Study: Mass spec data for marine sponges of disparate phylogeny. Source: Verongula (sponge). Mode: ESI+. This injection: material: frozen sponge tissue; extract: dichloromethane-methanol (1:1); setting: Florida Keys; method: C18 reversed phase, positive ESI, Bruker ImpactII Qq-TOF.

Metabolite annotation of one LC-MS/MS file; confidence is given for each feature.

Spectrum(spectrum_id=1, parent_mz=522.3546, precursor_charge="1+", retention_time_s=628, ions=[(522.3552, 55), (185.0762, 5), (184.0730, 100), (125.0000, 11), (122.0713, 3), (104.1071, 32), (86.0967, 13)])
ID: [M+H]+ of LPC 18:1, C26H52NO7P (rule-based lipid annotation).
Peak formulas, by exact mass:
86.0967 = C5H12N+
104.1071 = C5H14NO+
125.0000 = C2H6O4P+
184.0730 = C5H15NO4P+
522.3552 = C26H53NO7P+ precursor

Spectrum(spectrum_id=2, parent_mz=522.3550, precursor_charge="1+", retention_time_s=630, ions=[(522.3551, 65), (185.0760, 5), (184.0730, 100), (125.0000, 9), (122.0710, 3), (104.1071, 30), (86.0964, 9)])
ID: lysophosphatidylcholine; LPC 18:1; C26H52NO7P; [M+H]+. Double-bond position and branching are not determined.
Peak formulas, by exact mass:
86.0964 = C5H12N+
104.1071 = C5H14NO+
125.0000 = C2H6O4P+
184.0730 = C5H15NO4P+
522.3551 = C26H53NO7P+ precursor

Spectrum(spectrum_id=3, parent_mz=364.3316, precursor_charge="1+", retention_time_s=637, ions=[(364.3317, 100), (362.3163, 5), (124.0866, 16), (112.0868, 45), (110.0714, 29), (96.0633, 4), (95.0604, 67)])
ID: C22H42N3O+; most likely C22H41N3O as [M+H]+. No structure assigned. Class: Fatty Acyls. (p = 0.98).
Peak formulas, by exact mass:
95.0604 = C5H7N2+
110.0714 = C5H8N3+
112.0868 = C5H10N3+
124.0866 = C6H10N3+
364.3317 = C22H42N3O+ precursor

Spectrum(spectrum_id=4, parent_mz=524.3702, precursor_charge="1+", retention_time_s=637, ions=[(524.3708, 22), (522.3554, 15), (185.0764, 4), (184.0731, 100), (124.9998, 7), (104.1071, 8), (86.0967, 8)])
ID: Lipid: LPC 18:0 (C26H54NO7P, [M+H]+).
Peak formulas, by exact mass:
86.0967 = C5H12N+
104.1071 = C5H14NO+
124.9998 = C2H6O4P+
184.0731 = C5H15NO4P+
524.3708 = C26H55NO7P+ precursor

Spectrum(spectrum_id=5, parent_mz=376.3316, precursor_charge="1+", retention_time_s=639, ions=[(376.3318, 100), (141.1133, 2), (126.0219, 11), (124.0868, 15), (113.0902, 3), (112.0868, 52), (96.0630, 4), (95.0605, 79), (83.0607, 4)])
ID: C23H42N3O+; most likely C23H41N3O as [M+H]+. No structure assigned. Class: Fatty Acyls. (p = 0.96).
Peak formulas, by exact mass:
83.0607 = C4H7N2+
95.0605 = C5H7N2+
112.0868 = C5H10N3+
124.0868 = C6H10N3+
376.3318 = C23H42N3O+ precursor

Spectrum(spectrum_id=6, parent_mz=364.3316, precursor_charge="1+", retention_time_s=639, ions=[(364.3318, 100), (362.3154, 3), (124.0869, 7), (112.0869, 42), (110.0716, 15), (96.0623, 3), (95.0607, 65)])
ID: C22H42N3O+; most likely C22H41N3O as [M+H]+. No structure assigned. Class: Fatty Acyls. (p = 0.99).
Peak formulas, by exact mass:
95.0607 = C5H7N2+
110.0716 = C5H8N3+
112.0869 = C5H10N3+
124.0869 = C6H10N3+
364.3318 = C22H42N3O+ precursor

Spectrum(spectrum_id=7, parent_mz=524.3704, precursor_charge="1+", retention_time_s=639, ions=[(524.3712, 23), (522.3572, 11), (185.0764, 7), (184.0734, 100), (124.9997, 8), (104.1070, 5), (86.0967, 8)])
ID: Lipid: LPC 18:0 (C26H54NO7P, [M+H]+).
Peak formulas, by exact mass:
86.0967 = C5H12N+
104.1070 = C5H14NO+
124.9997 = C2H6O4P+
184.0734 = C5H15NO4P+
524.3712 = C26H55NO7P+ precursor

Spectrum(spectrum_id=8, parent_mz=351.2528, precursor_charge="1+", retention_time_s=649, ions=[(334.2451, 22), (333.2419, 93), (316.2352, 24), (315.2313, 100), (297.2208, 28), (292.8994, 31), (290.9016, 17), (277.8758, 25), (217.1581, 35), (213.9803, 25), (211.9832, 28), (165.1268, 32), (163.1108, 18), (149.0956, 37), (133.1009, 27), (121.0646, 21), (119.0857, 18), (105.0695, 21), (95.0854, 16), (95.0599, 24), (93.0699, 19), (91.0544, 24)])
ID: The ion is C21H35O4+. (p = 1.00).
Peak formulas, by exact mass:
91.0544 = C7H7+
93.0699 = C7H9+
95.0854 = C7H11+
105.0695 = C8H9+
119.0857 = C9H11+
121.0646 = C8H9O+
133.1009 = C10H13+
149.0956 = C10H13O+
165.1268 = C11H17O+
217.1581 = C15H21O+
297.2208 = C21H29O+
315.2313 = C21H31O2+
333.2419 = C21H33O3+

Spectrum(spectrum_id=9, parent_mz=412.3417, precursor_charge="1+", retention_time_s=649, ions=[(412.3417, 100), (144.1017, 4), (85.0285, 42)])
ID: The ion is C24H46NO4+. Class: Fatty Acyls. (p = 1.00).
Peak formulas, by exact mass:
85.0285 = C4H5O2+
144.1017 = C7H14NO2+
412.3417 = C24H46NO4+ precursor

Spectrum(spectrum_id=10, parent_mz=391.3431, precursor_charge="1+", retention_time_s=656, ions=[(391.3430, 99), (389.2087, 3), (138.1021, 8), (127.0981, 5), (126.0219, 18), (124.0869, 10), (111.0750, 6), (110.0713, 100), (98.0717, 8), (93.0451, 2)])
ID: C23H43N4O+; most likely C23H42N4O as [M+H]+. No structure assigned. (p = 0.92).
Peak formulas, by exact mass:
98.0717 = C4H8N3+
110.0713 = C5H8N3+
124.0869 = C6H10N3+
127.0981 = C5H11N4+
138.1021 = C7H12N3+
391.3430 = C23H43N4O+ precursor
Ranked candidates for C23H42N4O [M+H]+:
CCCCCCCCC=CCCCCCCCC(=O)NCCc1cnc(N)[nH]1 (in silico): 0.18
other: 0.82

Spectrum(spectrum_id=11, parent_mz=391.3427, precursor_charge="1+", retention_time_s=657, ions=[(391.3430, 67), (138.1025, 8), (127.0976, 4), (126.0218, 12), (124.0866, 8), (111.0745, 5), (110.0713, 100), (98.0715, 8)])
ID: C23H43N4O+; most likely C23H42N4O as [M+H]+. No structure assigned. (p = 0.92).
Peak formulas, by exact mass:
98.0715 = C4H8N3+
110.0713 = C5H8N3+
124.0866 = C6H10N3+
138.1025 = C7H12N3+
391.3430 = C23H43N4O+ precursor
Ranked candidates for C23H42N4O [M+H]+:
CCCCCCCCC=CCCCCCCCC(=O)NCCc1cnc(N)[nH]1 (in silico): 0.18
other: 0.82

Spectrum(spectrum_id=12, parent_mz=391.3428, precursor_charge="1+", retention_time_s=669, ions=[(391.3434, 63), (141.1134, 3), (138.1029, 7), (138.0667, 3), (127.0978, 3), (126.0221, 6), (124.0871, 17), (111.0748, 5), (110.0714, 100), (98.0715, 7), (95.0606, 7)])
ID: C23H43N4O+; most likely C23H42N4O as [M+H]+. No structure assigned. (p = 0.92).
Peak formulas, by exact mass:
95.0606 = C5H7N2+
98.0715 = C4H8N3+
110.0714 = C5H8N3+
124.0871 = C6H10N3+
138.1029 = C7H12N3+
391.3434 = C23H43N4O+ precursor
Ranked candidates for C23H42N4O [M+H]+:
CCCCCCCCC=CCCCCCCCC(=O)NCCc1cnc(N)[nH]1 (in silico): 0.18
other: 0.82

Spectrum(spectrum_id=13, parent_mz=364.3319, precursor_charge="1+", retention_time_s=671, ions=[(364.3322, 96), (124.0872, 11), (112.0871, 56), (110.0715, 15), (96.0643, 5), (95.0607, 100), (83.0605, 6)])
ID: C22H42N3O+; most likely C22H41N3O as [M+H]+. No structure assigned. Class: Fatty Acyls. (p = 0.99).
Peak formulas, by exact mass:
83.0605 = C4H7N2+
95.0607 = C5H7N2+
110.0715 = C5H8N3+
112.0871 = C5H10N3+
124.0872 = C6H10N3+
364.3322 = C22H42N3O+ precursor

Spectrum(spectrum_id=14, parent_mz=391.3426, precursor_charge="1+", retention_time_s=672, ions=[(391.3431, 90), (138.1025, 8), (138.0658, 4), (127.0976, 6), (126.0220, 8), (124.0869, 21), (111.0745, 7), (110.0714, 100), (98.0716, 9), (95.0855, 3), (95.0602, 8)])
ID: C23H43N4O+; most likely C23H42N4O as [M+H]+. No structure assigned. (p = 0.92).
Peak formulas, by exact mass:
95.0602 = C5H7N2+
98.0716 = C4H8N3+
110.0714 = C5H8N3+
124.0869 = C6H10N3+
127.0976 = C5H11N4+
138.0658 = C6H8N3O+
138.1025 = C7H12N3+
391.3431 = C23H43N4O+ precursor
Ranked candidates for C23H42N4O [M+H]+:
CCCCCCCCC=CCCCCCCCC(=O)NCCc1cnc(N)[nH]1 (in silico): 0.18
other: 0.82

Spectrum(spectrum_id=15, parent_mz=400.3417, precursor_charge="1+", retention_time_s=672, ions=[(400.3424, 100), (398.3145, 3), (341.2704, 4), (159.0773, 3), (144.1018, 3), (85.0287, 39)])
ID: Level 3: CAR 16:0 | C23H45NO4 | [M+H]+. The spectrum gives chain length, not branching or attachment site.
Peak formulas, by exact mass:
85.0287 = C4H5O2+
144.1018 = C7H14NO2+
341.2704 = C20H37O4+
400.3424 = C23H46NO4+ precursor

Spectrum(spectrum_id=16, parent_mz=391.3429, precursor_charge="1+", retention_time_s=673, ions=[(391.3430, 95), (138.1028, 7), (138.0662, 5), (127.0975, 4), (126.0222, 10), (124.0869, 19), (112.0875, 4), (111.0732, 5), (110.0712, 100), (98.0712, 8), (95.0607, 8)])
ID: C23H43N4O+; most likely C23H42N4O as [M+H]+. No structure assigned. (p = 0.91).
Peak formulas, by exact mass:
95.0607 = C5H7N2+
98.0712 = C4H8N3+
110.0712 = C5H8N3+
124.0869 = C6H10N3+
127.0975 = C5H11N4+
138.0662 = C6H8N3O+
138.1028 = C7H12N3+
391.3430 = C23H43N4O+ precursor
Ranked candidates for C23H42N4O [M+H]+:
CCCCCCCCC=CCCCCCCCC(=O)NCCc1cnc(N)[nH]1 (in silico): 0.18
other: 0.82

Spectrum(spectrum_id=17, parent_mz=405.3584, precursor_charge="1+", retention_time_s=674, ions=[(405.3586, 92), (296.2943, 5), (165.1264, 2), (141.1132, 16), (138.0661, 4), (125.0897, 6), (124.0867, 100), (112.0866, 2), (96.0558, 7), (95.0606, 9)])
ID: C24H45N4O+; most likely C24H44N4O as [M+H]+. No structure assigned. (p = 0.97).
Peak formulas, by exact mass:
95.0606 = C5H7N2+
96.0558 = C4H6N3+
124.0867 = C6H10N3+
141.1132 = C6H13N4+
296.2943 = C19H38NO+
405.3586 = C24H45N4O+ precursor
Ranked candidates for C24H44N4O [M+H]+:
CCCCCCCCC=CCCCCCCCC(=O)NCCCc1cnc(N)[nH]1 (in silico): 0.20
other: 0.80

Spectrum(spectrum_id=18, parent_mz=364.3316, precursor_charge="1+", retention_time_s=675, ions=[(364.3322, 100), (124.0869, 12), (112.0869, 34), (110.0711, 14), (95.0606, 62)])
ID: C22H42N3O+; most likely C22H41N3O as [M+H]+. No structure assigned. Class: Fatty Acyls. (p = 0.99).
Peak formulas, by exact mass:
95.0606 = C5H7N2+
110.0711 = C5H8N3+
112.0869 = C5H10N3+
124.0869 = C6H10N3+
364.3322 = C22H42N3O+ precursor

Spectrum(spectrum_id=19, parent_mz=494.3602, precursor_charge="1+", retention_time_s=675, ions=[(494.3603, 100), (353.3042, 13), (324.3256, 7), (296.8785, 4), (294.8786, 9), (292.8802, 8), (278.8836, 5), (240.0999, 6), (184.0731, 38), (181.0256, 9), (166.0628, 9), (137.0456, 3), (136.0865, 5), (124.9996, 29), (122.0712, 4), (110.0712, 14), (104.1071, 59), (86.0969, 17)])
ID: Lipid LPC O-17:1 (C25H52NO6P, [M+H]+); chains and positions are not fixed. (p = 0.91).
Peak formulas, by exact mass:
86.0969 = C5H12N+
104.1071 = C5H14NO+
124.9996 = C2H6O4P+
166.0628 = C5H13NO3P+
181.0256 = C5H10O5P+
184.0731 = C5H15NO4P+
240.0999 = C8H19NO5P+
324.3256 = C21H42NO+
353.3042 = C22H41O3+
494.3603 = C25H53NO6P+ precursor

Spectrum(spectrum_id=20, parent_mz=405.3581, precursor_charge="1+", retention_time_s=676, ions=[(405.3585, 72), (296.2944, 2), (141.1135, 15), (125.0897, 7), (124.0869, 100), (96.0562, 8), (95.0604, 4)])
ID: C24H45N4O+; most likely C24H44N4O as [M+H]+. No structure assigned. (p = 0.98).
Peak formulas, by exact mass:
95.0604 = C5H7N2+
96.0562 = C4H6N3+
124.0869 = C6H10N3+
141.1135 = C6H13N4+
405.3585 = C24H45N4O+ precursor
Ranked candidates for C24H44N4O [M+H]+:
CCCCCCCCC=CCCCCCCCC(=O)NCCCc1cnc(N)[nH]1 (in silico): 0.20
other: 0.80
